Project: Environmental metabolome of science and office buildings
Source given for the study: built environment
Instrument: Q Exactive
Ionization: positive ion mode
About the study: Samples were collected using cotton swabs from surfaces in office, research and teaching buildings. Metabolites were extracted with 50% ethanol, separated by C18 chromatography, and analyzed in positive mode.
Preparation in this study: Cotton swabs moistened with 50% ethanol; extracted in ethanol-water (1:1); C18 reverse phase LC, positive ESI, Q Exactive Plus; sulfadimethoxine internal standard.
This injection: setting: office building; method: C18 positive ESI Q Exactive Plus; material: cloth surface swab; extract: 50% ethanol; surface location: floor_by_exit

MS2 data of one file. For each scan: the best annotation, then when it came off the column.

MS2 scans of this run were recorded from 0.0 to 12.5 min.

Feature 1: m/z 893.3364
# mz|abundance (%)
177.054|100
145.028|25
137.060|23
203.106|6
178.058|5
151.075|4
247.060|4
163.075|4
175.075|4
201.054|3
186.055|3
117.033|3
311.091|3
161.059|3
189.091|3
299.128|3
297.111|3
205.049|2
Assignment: Ion formula C50H53O15+; adduct and structure open. (p = 0.94). Observed at 5.5 min.
Annotated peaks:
- m/z 247.060 C13H11O5+
- m/z 203.106 C13H15O2+
- m/z 177.054 C10H9O3+
- m/z 175.075 C11H11O2+
- m/z 163.075 C10H11O2+
- m/z 151.075 C9H11O2+
- m/z 145.028 C9H5O2+
- m/z 137.060 C8H9O2+

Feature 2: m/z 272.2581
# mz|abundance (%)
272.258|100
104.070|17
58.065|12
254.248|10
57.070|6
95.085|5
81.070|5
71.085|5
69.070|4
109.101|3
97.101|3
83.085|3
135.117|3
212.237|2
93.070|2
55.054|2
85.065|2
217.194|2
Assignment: Ion formula C16H34NO2+; adduct and structure open. (p = 1.00). Observed at 5.4 min.
Annotated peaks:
- m/z 272.258 C16H34NO2+ precursor
- m/z 254.248 C16H32NO+ (H2O lost)
- m/z 212.237 C14H30N+ (C2H4O2 lost)
- m/z 135.117 C10H15+ (C6H19NO2 lost)
- m/z 109.101 C8H13+ (C8H21NO2 lost)
- m/z 97.101 C7H13+ (C9H21NO2 lost)
- m/z 95.085 C7H11+ (C9H23NO2 lost)
- m/z 93.070 C7H9+ (C9H25NO2 lost)
- m/z 85.065 C5H9O+ (C11H25NO lost)
- m/z 83.085 C6H11+ (C10H23NO2 lost)
- m/z 81.070 C6H9+ (C10H25NO2 lost)
- m/z 71.085 C5H11+
- m/z 69.070 C5H9+
- m/z 57.070 C4H9+
- m/z 55.054 C4H7+

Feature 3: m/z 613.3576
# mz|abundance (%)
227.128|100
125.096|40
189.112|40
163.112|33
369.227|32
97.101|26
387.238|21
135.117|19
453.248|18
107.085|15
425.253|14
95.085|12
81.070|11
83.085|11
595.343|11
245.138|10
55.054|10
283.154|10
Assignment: Likely formula C32H52O11 ([M+H]+, ion C32H53O11+). (p = 0.92). Observed at 6.1 min.
Annotated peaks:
- m/z 453.248 C24H37O8+ (C8H16O3 lost)
- m/z 425.253 C23H37O7+ (C9H16O4 lost)
- m/z 387.238 C20H35O7+
- m/z 369.227 C20H33O6+
- m/z 283.154 C15H23O5+
- m/z 245.138 C12H21O5+
- m/z 227.128 C12H19O4+
- m/z 189.112 C9H17O4+
- m/z 163.112 C11H15O+
- m/z 135.117 C10H15+
- m/z 125.096 C8H13O+
- m/z 107.085 C8H11+
- m/z 97.101 C7H13+
- m/z 95.085 C7H11+
- m/z 83.085 C6H11+
- m/z 81.070 C6H9+
- m/z 55.054 C4H7+

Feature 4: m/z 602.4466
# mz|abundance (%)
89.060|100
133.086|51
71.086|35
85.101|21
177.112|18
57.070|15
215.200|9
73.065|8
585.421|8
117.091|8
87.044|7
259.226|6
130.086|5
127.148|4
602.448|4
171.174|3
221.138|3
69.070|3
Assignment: Ion formula C29H64NO11+; adduct and structure open. Class: Organooxygen compounds. (p = 1.00). Observed at 6.2 min.
Annotated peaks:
- m/z 602.448 C29H64NO11+ precursor
- m/z 585.421 C29H61O11+ (NH3 lost)
- m/z 259.226 C15H31O3+
- m/z 215.200 C13H27O2+
- m/z 177.112 C8H17O4+
- m/z 133.086 C6H13O3+
- m/z 127.148 C9H19+
- m/z 117.091 C6H13O2+
- m/z 89.060 C4H9O2+
- m/z 87.044 C4H7O2+
- m/z 85.101 C6H13+
- m/z 73.065 C4H9O+
- m/z 71.086 C5H11+
- m/z 57.070 C4H9+

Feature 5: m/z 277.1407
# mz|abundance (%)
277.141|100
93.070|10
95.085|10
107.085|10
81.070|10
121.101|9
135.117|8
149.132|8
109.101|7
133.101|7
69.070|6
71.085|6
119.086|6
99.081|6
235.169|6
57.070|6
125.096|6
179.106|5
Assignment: Likely formula C14H22O4 ([M+Na]+, ion C14H22NaO4+). (p = 0.91). Observed at 5.5 min.
Annotated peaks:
- m/z 277.141 C14H22NaO4+ precursor
- m/z 179.106 C11H15O2+ (C3H7NaO2 lost)
- m/z 149.132 C11H17+ (C3H5NaO4 lost)
- m/z 135.117 C10H15+ (C4H7NaO4 lost)
- m/z 133.101 C10H13+ (C4H9NaO4 lost)
- m/z 125.096 C8H13O+ (C6H9NaO3 lost)
- m/z 121.101 C9H13+ (C5H9NaO4 lost)
- m/z 119.086 C9H11+ (C5H11NaO4 lost)
- m/z 109.101 C8H13+ (C6H9NaO4 lost)
- m/z 107.085 C8H11+ (C6H11NaO4 lost)
- m/z 99.081 C6H11O+ (C8H11NaO3 lost)
- m/z 95.085 C7H11+ (C7H11NaO4 lost)
- m/z 93.070 C7H9+ (C7H13NaO4 lost)
- m/z 81.070 C6H9+ (C8H13NaO4 lost)
- m/z 71.085 C5H11+
- m/z 69.070 C5H9+
- m/z 57.070 C4H9+

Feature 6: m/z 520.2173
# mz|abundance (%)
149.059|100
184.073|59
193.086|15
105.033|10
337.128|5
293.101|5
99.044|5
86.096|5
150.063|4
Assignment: C26H34NO10+ fits the precursor and fragments; [M+NH4]+ of C26H30O10. Structure not assigned. Observed at 6.2 min.
Annotated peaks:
- m/z 337.128 C17H21O7+ (C9H13NO3 lost)
- m/z 293.101 C15H17O6+
- m/z 193.086 C11H13O3+
- m/z 184.073 C9H12O4+•
- m/z 149.059 C9H9O2+
- m/z 105.033 C7H5O+
- m/z 99.044 C5H7O2+

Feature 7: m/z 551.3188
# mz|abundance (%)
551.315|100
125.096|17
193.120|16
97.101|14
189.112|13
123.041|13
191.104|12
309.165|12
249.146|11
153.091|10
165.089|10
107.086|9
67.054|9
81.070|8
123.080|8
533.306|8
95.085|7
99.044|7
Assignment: Ion formula C28H48NaO9+; adduct and structure open. This ion alone may not settle the call. (p = 0.93). Observed at 5.5 min.
Annotated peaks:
- m/z 551.315 C28H48NaO9+ precursor
- m/z 533.306 C28H46NaO8+ (H2O lost)
- m/z 249.146 C13H22NaO3+
- m/z 193.120 C10H18NaO2+
- m/z 191.104 C10H16NaO2+
- m/z 189.112 C9H17O4+
- m/z 153.091 C9H13O2+
- m/z 125.096 C8H13O+
- m/z 123.080 C8H11O+
- m/z 123.041 C5H8NaO2+
- m/z 107.086 C8H11+
- m/z 99.044 C5H7O2+
- m/z 97.101 C7H13+
- m/z 95.085 C7H11+
- m/z 81.070 C6H9+
- m/z 67.054 C5H7+

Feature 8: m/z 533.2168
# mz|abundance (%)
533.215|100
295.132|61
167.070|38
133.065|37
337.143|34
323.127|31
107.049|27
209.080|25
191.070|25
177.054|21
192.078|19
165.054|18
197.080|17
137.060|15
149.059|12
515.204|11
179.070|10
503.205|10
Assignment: Formula only (level 4): ion C31H33O8+; adduct uncertain. Observed at 5.6 min.
Annotated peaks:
- m/z 533.215 C31H33O8+ precursor
- m/z 515.204 C31H31O7+ (H2O lost)
- m/z 503.205 C30H31O7+ (CH2O lost)
- m/z 337.143 C21H21O4+ (C10H12O4 lost)
- m/z 323.127 C20H19O4+
- m/z 295.132 C19H19O3+
- m/z 209.080 C11H13O4+
- m/z 197.080 C10H13O4+
- m/z 192.078 C11H12O3+•
- m/z 191.070 C11H11O3+
- m/z 179.070 C10H11O3+
- m/z 177.054 C10H9O3+
- m/z 167.070 C9H11O3+
- m/z 165.054 C9H9O3+
- m/z 149.059 C9H9O2+
- m/z 137.060 C8H9O2+
- m/z 133.065 C9H9O+
- m/z 107.049 C7H7O+

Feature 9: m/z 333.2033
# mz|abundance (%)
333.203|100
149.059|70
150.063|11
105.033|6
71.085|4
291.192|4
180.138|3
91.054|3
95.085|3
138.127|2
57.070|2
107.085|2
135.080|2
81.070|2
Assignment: Ion formula C18H30NaO4+; adduct and structure open. This ion alone may not settle the call. (p = 0.96). Observed at 6.4 min.
Annotated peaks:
- m/z 333.203 C18H30NaO4+ precursor
- m/z 291.192 C16H28NaO3+ (C2H2O lost)
- m/z 149.059 C9H9O2+ (C9H21NaO2 lost)
- m/z 105.033 C7H5O+
- m/z 91.054 C7H7+
- m/z 71.085 C5H11+

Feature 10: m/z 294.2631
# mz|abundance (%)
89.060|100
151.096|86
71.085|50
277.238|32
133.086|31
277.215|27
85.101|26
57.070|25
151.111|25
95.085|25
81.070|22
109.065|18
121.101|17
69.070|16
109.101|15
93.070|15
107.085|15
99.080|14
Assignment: Likely formula C15H32O4 ([M+NH4]+, ion C15H36NO4+). Class: Organooxygen compounds. (p = 0.97). Observed at 6.1 min.
Annotated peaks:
- m/z 151.111 C10H15O+ (C5H21NO3 lost)
- m/z 151.096 C6H15O4+ (C9H21N lost)
- m/z 121.101 C9H13+ (C6H23NO4 lost)
- m/z 109.101 C8H13+ (C7H23NO4 lost)
- m/z 109.065 C7H9O+ (C8H27NO3 lost)
- m/z 107.085 C8H11+ (C7H25NO4 lost)
- m/z 99.080 C6H11O+ (C9H25NO3 lost)
- m/z 95.085 C7H11+ (C8H25NO4 lost)
- m/z 93.070 C7H9+
- m/z 85.101 C6H13+
- m/z 81.070 C6H9+
- m/z 71.085 C5H11+
- m/z 69.070 C5H9+
- m/z 57.070 C4H9+
Ranked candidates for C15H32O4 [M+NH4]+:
- 2-[2-(2-nonoxyethoxy)ethoxy]ethanol, CCCCCCCCCOCCOCCOCCO (0.44)
- 2-[2-[2-(6-methyloctoxy)ethoxy]ethoxy]ethanol, CCC(C)CCCCCOCCOCCOCCO (0.03)
- something else (0.53)

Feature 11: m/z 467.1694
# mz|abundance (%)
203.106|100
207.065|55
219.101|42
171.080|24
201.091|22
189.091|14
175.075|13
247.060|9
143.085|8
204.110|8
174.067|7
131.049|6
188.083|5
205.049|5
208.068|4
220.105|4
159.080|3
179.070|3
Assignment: Level 4: C26H27O8+. Observed at 5.8 min.
Annotated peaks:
- m/z 247.060 C13H11O5+
- m/z 219.101 C13H15O3+
- m/z 207.065 C11H11O4+
- m/z 205.049 C11H9O4+
- m/z 203.106 C13H15O2+
- m/z 201.091 C13H13O2+
- m/z 189.091 C12H13O2+
- m/z 175.075 C11H11O2+
- m/z 171.080 C12H11O+
- m/z 143.085 C11H11+
- m/z 131.049 C9H7O+

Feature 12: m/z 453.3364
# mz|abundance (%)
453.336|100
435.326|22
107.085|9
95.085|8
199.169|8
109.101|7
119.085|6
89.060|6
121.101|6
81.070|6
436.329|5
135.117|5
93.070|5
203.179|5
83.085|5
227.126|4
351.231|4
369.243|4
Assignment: Ion formula C30H45O3+; adduct and structure open. (p = 0.98). Observed at 6.2 min.
Annotated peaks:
- m/z 453.336 C30H45O3+ precursor
- m/z 435.326 C30H43O2+ (H2O lost)
- m/z 369.243 C24H33O3+ (C6H12 lost)
- m/z 351.231 C24H31O2+ (C6H14O lost)
- m/z 203.179 C15H23+
- m/z 199.169 C12H23O2+
- m/z 135.117 C10H15+
- m/z 121.101 C9H13+
- m/z 119.085 C9H11+
- m/z 109.101 C8H13+
- m/z 107.085 C8H11+
- m/z 95.085 C7H11+
- m/z 93.070 C7H9+
- m/z 83.085 C6H11+
- m/z 81.070 C6H9+

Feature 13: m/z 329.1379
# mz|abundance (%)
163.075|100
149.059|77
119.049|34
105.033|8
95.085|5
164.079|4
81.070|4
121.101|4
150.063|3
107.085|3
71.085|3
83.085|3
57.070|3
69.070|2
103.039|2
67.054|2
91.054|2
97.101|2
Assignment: Ion formula C19H21O5+; adduct and structure open. Class: Benzene and substituted derivatives. (p = 1.00). Observed at 6.3 min.
Annotated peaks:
- m/z 163.075 C10H11O2+ (C9H10O3 lost)
- m/z 149.059 C9H9O2+ (C10H12O3 lost)
- m/z 119.049 C8H7O+
- m/z 105.033 C7H5O+
- m/z 95.085 C7H11+
- m/z 81.070 C6H9+

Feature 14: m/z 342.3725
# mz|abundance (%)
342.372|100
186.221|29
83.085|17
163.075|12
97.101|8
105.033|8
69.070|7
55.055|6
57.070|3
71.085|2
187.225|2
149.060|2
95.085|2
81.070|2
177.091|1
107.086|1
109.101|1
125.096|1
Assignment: Ion formula C22H48NO+; adduct and structure open. (p = 0.99). Observed at 6.3 min.
Annotated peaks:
- m/z 342.372 C22H48NO+ precursor
- m/z 186.221 C12H28N+ (C10H20O lost)
- m/z 97.101 C7H13+
- m/z 95.085 C7H11+
- m/z 83.085 C6H11+
- m/z 81.070 C6H9+
- m/z 71.085 C5H11+
- m/z 69.070 C5H9+
- m/z 57.070 C4H9+
- m/z 55.055 C4H7+

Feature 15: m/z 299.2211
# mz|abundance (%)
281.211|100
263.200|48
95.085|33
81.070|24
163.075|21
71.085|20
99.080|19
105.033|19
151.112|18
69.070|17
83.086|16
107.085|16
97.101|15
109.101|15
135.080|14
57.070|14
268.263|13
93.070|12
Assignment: Likely formula C17H30O4 ([M+H]+, ion C17H31O4+). (p = 0.95). Observed at 5.9 min.
Annotated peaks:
- m/z 281.211 C17H29O3+ (H2O lost)
- m/z 263.200 C17H27O2+ (2 H2O lost)
- m/z 163.075 C10H11O2+ (C7H20O2 lost)
- m/z 151.112 C10H15O+ (C7H16O3 lost)
- m/z 135.080 C9H11O+ (C8H20O3 lost)
- m/z 109.101 C8H13+ (C9H18O4 lost)
- m/z 107.085 C8H11+ (C9H20O4 lost)
- m/z 105.033 C7H5O+ (C10H26O3 lost)
- m/z 99.080 C6H11O+
- m/z 97.101 C7H13+
- m/z 95.085 C7H11+
- m/z 93.070 C7H9+
- m/z 83.086 C6H11+
- m/z 81.070 C6H9+
- m/z 71.085 C5H11+
- m/z 69.070 C5H9+
- m/z 57.070 C4H9+

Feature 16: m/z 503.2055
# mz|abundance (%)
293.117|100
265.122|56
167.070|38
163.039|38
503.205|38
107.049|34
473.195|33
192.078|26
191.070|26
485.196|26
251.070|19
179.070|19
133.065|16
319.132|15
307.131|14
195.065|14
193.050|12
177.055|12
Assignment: Ion formula C30H31O7+; adduct and structure open. (p = 0.95). Observed at 5.5 min.
Annotated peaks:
- m/z 503.205 C30H31O7+ precursor
- m/z 485.196 C30H29O6+ (H2O lost)
- m/z 473.195 C29H29O6+ (CH2O lost)
- m/z 319.132 C21H19O3+ (C9H12O4 lost)
- m/z 293.117 C19H17O3+
- m/z 265.122 C18H17O2+
- m/z 251.070 C16H11O3+
- m/z 195.065 C10H11O4+
- m/z 193.050 C10H9O4+
- m/z 192.078 C11H12O3+•
- m/z 191.070 C11H11O3+
- m/z 179.070 C10H11O3+
- m/z 177.055 C10H9O3+
- m/z 167.070 C9H11O3+
- m/z 163.039 C9H7O3+
- m/z 133.065 C9H9O+
- m/z 107.049 C7H7O+

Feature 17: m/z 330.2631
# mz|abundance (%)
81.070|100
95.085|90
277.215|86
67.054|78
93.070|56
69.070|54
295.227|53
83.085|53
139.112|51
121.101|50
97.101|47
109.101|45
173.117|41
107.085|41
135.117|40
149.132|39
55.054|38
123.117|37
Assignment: Ion formula C18H36NO4+; adduct and structure open. (p = 1.00). Observed at 5.8 min.
Annotated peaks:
- m/z 295.227 C18H31O3+ (H2O + NH3 lost)
- m/z 277.215 C18H29O2+ (2 H2O + NH3 lost)
- m/z 173.117 C9H17O3+ (C9H19NO lost)
- m/z 149.132 C11H17+ (C7H19NO4 lost)
- m/z 139.112 C9H15O+ (C9H21NO3 lost)
- m/z 135.117 C10H15+ (C8H21NO4 lost)
- m/z 123.117 C9H15+
- m/z 121.101 C9H13+
- m/z 109.101 C8H13+
- m/z 107.085 C8H11+
- m/z 97.101 C7H13+
- m/z 95.085 C7H11+
- m/z 93.070 C7H9+
- m/z 83.085 C6H11+
- m/z 81.070 C6H9+
- m/z 69.070 C5H9+
- m/z 67.054 C5H7+
- m/z 55.054 C4H7+

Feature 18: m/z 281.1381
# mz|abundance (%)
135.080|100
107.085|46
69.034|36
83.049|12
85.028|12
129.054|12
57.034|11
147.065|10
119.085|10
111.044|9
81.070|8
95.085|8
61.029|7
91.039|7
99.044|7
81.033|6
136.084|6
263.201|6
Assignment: Ion formula C15H21O5+; adduct and structure open. (p = 1.00). Observed at 5.7 min.
Annotated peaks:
- m/z 147.065 C6H11O4+ (C9H10O lost)
- m/z 135.080 C9H11O+ (C6H10O4 lost)
- m/z 129.054 C6H9O3+ (C9H12O2 lost)
- m/z 119.085 C9H11+ (C6H10O5 lost)
- m/z 111.044 C6H7O2+ (C9H14O3 lost)
- m/z 107.085 C8H11+ (C7H10O5 lost)
- m/z 99.044 C5H7O2+ (C10H14O3 lost)
- m/z 95.085 C7H11+ (C8H10O5 lost)
- m/z 91.039 C3H7O3+ (C12H14O2 lost)
- m/z 85.028 C4H5O2+ (C11H16O3 lost)
- m/z 83.049 C5H7O+ (C10H14O4 lost)
- m/z 81.070 C6H9+
- m/z 81.033 C5H5O+
- m/z 69.034 C4H5O+
- m/z 61.029 C2H5O2+
- m/z 57.034 C3H5O+
Ranked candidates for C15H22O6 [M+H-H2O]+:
- Cc1ccc(C2OC(CO)C(O)C(C(O)CO)O2)cc1C (0.27)
- Cc1ccc(C2OCC(O)C(C(O)C(O)CO)O2)cc1C (0.09)
- Cc1ccc(C2OCC(O)C(C(O)C(O)CO)O2)c(C)c1 (0.07)
- something else (0.57)

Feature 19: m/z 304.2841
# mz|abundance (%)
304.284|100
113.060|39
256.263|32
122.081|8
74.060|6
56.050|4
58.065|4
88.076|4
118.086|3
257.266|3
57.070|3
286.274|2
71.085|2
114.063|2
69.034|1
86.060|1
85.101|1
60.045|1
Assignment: Ion formula C17H38NO3+; adduct and structure open. Class: Organonitrogen compounds. (p = 0.99). Observed at 5.6 min.
Annotated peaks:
- m/z 304.284 C17H38NO3+ precursor
- m/z 286.274 C17H36NO2+ (H2O lost)
- m/z 256.263 C16H34NO+ (CH4O2 lost)
- m/z 122.081 C4H12NO3+ (C13H26 lost)
- m/z 118.086 C5H12NO2+ (C12H26O lost)
- m/z 113.060 C6H9O2+ (C11H29NO lost)
- m/z 88.076 C4H10NO+
- m/z 74.060 C3H8NO+
- m/z 71.085 C5H11+
- m/z 58.065 C3H8N+
- m/z 57.070 C4H9+
- m/z 56.050 C3H6N+

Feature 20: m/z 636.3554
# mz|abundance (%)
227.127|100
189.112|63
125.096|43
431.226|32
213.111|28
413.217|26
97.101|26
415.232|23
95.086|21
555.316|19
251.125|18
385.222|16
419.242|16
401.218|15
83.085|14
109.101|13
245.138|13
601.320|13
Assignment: Likely formula C30H50O13 ([M+NH4]+, ion C30H54NO13+). (p = 0.96). Observed at 5.4 min.
Annotated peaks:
- m/z 601.320 C30H49O12+ (H2O + NH3 lost)
- m/z 555.316 C29H47O10+ (CH7NO3 lost)
- m/z 431.226 C21H35O9+
- m/z 415.232 C21H35O8+
- m/z 413.217 C21H33O8+
- m/z 385.222 C20H33O7+
- m/z 245.138 C12H21O5+
- m/z 227.127 C12H19O4+
- m/z 213.111 C11H17O4+
- m/z 189.112 C9H17O4+
- m/z 125.096 C8H13O+
- m/z 109.101 C8H13+
- m/z 97.101 C7H13+
- m/z 95.086 C7H11+
- m/z 83.085 C6H11+

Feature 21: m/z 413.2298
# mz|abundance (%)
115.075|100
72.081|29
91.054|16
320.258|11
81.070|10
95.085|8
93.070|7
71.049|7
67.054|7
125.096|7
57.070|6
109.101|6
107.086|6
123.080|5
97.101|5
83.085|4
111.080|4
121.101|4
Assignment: Likely formula C18H37O8P ([M+H]+, ion C18H38O8P+). Class: Organic phosphoric acids and derivatives. This ion alone may not settle the call. (p = 0.91). Observed at 6.4 min.
Annotated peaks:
- m/z 125.096 C8H13O+
- m/z 123.080 C8H11O+
- m/z 115.075 C6H11O2+
- m/z 109.101 C8H13+
- m/z 107.086 C8H11+
- m/z 97.101 C7H13+
- m/z 95.085 C7H11+
- m/z 93.070 C7H9+
- m/z 91.054 C7H7+
- m/z 83.085 C6H11+
- m/z 81.070 C6H9+
- m/z 71.049 C4H7O+
- m/z 67.054 C5H7+
- m/z 57.070 C4H9+

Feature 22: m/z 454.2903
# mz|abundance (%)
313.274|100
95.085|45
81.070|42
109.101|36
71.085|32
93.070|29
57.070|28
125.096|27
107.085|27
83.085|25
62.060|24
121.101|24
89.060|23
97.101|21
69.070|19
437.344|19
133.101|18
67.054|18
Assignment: LPE 16:0, C21H44NO7P, [M+H]+; lysophosphatidylethanolamine by its class-specific fragments. The spectrum gives chain length, not branching or attachment site. Observed at 6.4 min.
Annotated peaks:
- m/z 313.274 C19H37O3+ (C2H8NO4P lost)
- m/z 133.101 C10H13+
- m/z 125.096 C8H13O+
- m/z 121.101 C9H13+
- m/z 109.101 C8H13+
- m/z 107.085 C8H11+
- m/z 97.101 C7H13+
- m/z 95.085 C7H11+
- m/z 93.070 C7H9+
- m/z 89.060 C4H9O2+
- m/z 83.085 C6H11+
- m/z 81.070 C6H9+
- m/z 71.085 C5H11+
- m/z 69.070 C5H9+
- m/z 67.054 C5H7+
- m/z 62.060 C2H8NO+
- m/z 57.070 C4H9+

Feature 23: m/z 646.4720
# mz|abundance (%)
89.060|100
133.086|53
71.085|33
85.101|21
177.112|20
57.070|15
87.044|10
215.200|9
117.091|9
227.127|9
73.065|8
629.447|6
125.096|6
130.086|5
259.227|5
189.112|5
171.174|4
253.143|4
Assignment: Ion formula C31H68NO12+; adduct and structure open. Class: Organooxygen compounds. (p = 1.00). Observed at 6.2 min.
Annotated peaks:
- m/z 629.447 C31H65O12+ (NH3 lost)
- m/z 259.227 C15H31O3+
- m/z 253.143 C14H21O4+
- m/z 227.127 C12H19O4+
- m/z 215.200 C13H27O2+
- m/z 189.112 C9H17O4+
- m/z 177.112 C8H17O4+
- m/z 171.174 C11H23O+
- m/z 133.086 C6H13O3+
- m/z 125.096 C8H13O+
- m/z 117.091 C6H13O2+
- m/z 89.060 C4H9O2+
- m/z 87.044 C4H7O2+
- m/z 85.101 C6H13+
- m/z 73.065 C4H9O+
- m/z 71.085 C5H11+
- m/z 57.070 C4H9+

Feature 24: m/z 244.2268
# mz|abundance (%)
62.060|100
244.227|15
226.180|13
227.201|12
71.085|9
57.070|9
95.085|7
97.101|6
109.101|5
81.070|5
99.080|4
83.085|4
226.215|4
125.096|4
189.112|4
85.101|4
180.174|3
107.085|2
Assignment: Fragments are those of a N-acylethanolamine. Mass fits NAE 12:0, C14H29NO2, as [M+H]+. Branching and the place of the chain on the backbone are not determined. Observed at 5.9 min.
Annotated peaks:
- m/z 244.227 C14H30NO2+ precursor
- m/z 227.201 C14H27O2+ (NH3 lost)
- m/z 125.096 C8H13O+ (C6H17NO lost)
- m/z 109.101 C8H13+ (C6H17NO2 lost)
- m/z 99.080 C6H11O+ (C8H19NO lost)
- m/z 97.101 C7H13+ (C7H17NO2 lost)
- m/z 95.085 C7H11+ (C7H19NO2 lost)
- m/z 83.085 C6H11+ (C8H19NO2 lost)
- m/z 81.070 C6H9+ (C8H21NO2 lost)
- m/z 71.085 C5H11+ (C9H19NO2 lost)
- m/z 62.060 C2H8NO+ (C12H22O lost)
- m/z 57.070 C4H9+ (C10H21NO2 lost)

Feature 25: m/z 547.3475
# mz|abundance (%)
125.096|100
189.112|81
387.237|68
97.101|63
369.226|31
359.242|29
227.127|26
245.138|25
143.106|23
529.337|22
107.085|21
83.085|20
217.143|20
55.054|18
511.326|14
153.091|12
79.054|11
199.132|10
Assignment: Likely formula C28H50O10 ([M+H]+, ion C28H51O10+). (p = 0.85). Observed at 5.6 min.
Annotated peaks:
- m/z 529.337 C28H49O9+ (H2O lost)
- m/z 511.326 C28H47O8+ (2 H2O lost)
- m/z 387.237 C20H35O7+ (C8H16O3 lost)
- m/z 369.226 C20H33O6+ (C8H18O4 lost)
- m/z 359.242 C19H35O6+ (C9H16O4 lost)
- m/z 245.138 C12H21O5+
- m/z 227.127 C12H19O4+
- m/z 217.143 C11H21O4+
- m/z 199.132 C11H19O3+
- m/z 189.112 C9H17O4+
- m/z 153.091 C9H13O2+
- m/z 143.106 C8H15O2+
- m/z 125.096 C8H13O+
- m/z 107.085 C8H11+
- m/z 97.101 C7H13+
- m/z 83.085 C6H11+
- m/z 79.054 C6H7+
- m/z 55.054 C4H7+

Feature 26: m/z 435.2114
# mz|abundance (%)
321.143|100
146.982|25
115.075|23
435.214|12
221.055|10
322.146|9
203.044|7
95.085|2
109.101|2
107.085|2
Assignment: Likely formula C18H37O8P ([M+Na]+, ion C18H37NaO8P+). Class: Organic phosphoric acids and derivatives. (p = 0.96). Observed at 6.4 min.
Annotated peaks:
- m/z 435.214 C18H37NaO8P+ precursor
- m/z 321.143 C12H27NaO6P+ (C6H10O2 lost)
- m/z 221.055 C6H15NaO5P+
- m/z 203.044 C6H13NaO4P+
- m/z 146.982 C2H5NaO4P+
- m/z 115.075 C6H11O2+
Ranked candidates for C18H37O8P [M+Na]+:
- bis(2-butoxyethyl) 2-(4-oxobutoxy)ethyl phosphate, CCCCOCCOP(=O)(OCCOCCCC)OCCOCCCC=O (0.11)
- CCCCOCCOP(=O)(OCCOCCCC)OCCOC(=O)CCC (in silico) (0.08)
- CCCCOCCOP(=O)(OCCOCCCC)OCCOC(=O)C(C)C (in silico) (0.03)
- something else (0.78)

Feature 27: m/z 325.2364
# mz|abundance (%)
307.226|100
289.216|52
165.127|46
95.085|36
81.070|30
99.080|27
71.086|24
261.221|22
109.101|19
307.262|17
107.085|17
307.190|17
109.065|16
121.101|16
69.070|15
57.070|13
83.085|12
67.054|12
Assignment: Likely formula C19H32O4 ([M+H]+, ion C19H33O4+). (p = 0.74). Observed at 6.3 min.
Annotated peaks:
- m/z 307.226 C19H31O3+ (H2O lost)
- m/z 289.216 C19H29O2+ (2 H2O lost)
- m/z 261.221 C18H29O+ (CH2O2 + H2O lost)
- m/z 165.127 C11H17O+ (C8H16O3 lost)
- m/z 121.101 C9H13+
- m/z 109.101 C8H13+
- m/z 109.065 C7H9O+
- m/z 107.085 C8H11+
- m/z 99.080 C6H11O+
- m/z 95.085 C7H11+
- m/z 83.085 C6H11+
- m/z 81.070 C6H9+
- m/z 71.086 C5H11+
- m/z 69.070 C5H9+
- m/z 67.054 C5H7+
- m/z 57.070 C4H9+
